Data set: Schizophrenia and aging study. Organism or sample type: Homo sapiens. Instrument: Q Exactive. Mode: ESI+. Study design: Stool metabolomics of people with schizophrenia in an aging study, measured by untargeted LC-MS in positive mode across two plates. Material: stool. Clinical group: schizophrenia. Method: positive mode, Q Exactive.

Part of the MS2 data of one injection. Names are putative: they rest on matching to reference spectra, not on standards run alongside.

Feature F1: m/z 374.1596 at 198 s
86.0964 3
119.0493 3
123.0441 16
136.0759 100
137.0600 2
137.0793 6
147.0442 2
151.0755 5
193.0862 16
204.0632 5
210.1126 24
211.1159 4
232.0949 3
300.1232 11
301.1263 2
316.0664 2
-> Best ion formula, uncertain: C20H24NO6+.

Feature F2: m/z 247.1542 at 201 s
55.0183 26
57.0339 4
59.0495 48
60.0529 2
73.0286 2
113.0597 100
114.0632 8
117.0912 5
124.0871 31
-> Ion C12H23O5+, likely [M+H]+ of C12H22O5; structure open.

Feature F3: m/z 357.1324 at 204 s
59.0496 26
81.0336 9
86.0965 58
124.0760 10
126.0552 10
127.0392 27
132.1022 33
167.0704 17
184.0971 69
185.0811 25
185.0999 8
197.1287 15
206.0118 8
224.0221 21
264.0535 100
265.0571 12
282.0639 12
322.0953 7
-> Tentative: topiramate (C12H21NO8S, [M+NH4]+), O1C2C3OC(C)(C)OC3COC2(COS(N)(=O)=O)OC1(C)C, or a close isomer. Class: Dioxolopyrans.

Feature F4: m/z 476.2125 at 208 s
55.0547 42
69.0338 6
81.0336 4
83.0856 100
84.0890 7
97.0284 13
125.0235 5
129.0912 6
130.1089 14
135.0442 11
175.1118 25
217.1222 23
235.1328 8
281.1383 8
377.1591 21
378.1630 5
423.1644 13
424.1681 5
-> Ion C21H34NO11+, likely [M+NH4]+ of C21H30O11; structure open.

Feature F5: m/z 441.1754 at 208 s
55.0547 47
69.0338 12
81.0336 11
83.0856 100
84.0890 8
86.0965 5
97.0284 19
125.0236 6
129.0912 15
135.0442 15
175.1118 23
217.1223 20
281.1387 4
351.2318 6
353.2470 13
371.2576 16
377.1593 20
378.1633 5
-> Ion C21H29O10+, likely [M+H]+ of C21H28O10; structure open.

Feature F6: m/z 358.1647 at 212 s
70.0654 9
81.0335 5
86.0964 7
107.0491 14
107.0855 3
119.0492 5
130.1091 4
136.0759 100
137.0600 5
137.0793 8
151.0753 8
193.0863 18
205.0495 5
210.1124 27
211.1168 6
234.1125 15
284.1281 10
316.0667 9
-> Ion formula C20H24NO5+; adduct and structure open. Likely class: Carboxylic acids and derivatives.

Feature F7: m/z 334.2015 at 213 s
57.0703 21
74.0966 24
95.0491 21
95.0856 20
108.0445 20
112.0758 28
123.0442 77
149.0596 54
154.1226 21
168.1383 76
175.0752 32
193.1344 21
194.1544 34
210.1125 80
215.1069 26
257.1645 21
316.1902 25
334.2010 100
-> Ion C19H28NO4+, likely [M+H]+ of C19H27NO4; structure open.
Chance of each structure for C19H27NO4 [M+H]+: CC(C)CNC(=O)C=CC=CCC(O)CCc1ccc(O)c(O)c1 (in silico) (0.17) | not listed (0.83)

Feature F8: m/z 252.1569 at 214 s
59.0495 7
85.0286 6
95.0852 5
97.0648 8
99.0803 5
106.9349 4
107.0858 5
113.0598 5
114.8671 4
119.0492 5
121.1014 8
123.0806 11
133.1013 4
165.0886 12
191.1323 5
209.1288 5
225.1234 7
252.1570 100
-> Ion C12H23NNaO3+, likely [M+Na]+ of C12H23NO3; structure open. Likely class: Fatty Acyls. This ion alone may not settle the call.

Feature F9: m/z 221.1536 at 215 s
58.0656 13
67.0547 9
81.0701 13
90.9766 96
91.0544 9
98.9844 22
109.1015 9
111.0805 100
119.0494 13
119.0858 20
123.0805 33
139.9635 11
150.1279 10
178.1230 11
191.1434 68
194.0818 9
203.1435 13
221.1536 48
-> Ion formula C14H21O2+; adduct and structure open.

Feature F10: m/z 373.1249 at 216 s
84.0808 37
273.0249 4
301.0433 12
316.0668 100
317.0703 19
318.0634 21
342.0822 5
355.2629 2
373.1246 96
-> Ion C19H22ClN4S+, likely [M+H]+ of C19H21ClN4S; structure open. Likely class: Benzodiazepines.

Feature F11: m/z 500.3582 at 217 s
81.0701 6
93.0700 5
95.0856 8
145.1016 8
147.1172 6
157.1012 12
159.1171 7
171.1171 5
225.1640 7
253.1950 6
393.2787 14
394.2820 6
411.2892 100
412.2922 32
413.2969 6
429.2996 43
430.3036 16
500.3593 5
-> Ion C27H50NO7+, likely [M+NH4]+ of C27H46O7; structure open. Likely class: Steroids and steroid derivatives.

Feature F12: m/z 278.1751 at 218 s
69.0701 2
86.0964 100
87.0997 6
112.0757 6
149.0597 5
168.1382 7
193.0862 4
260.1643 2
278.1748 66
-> Ion formula C16H24NO3+; adduct and structure open. Likely class: Piperidines.
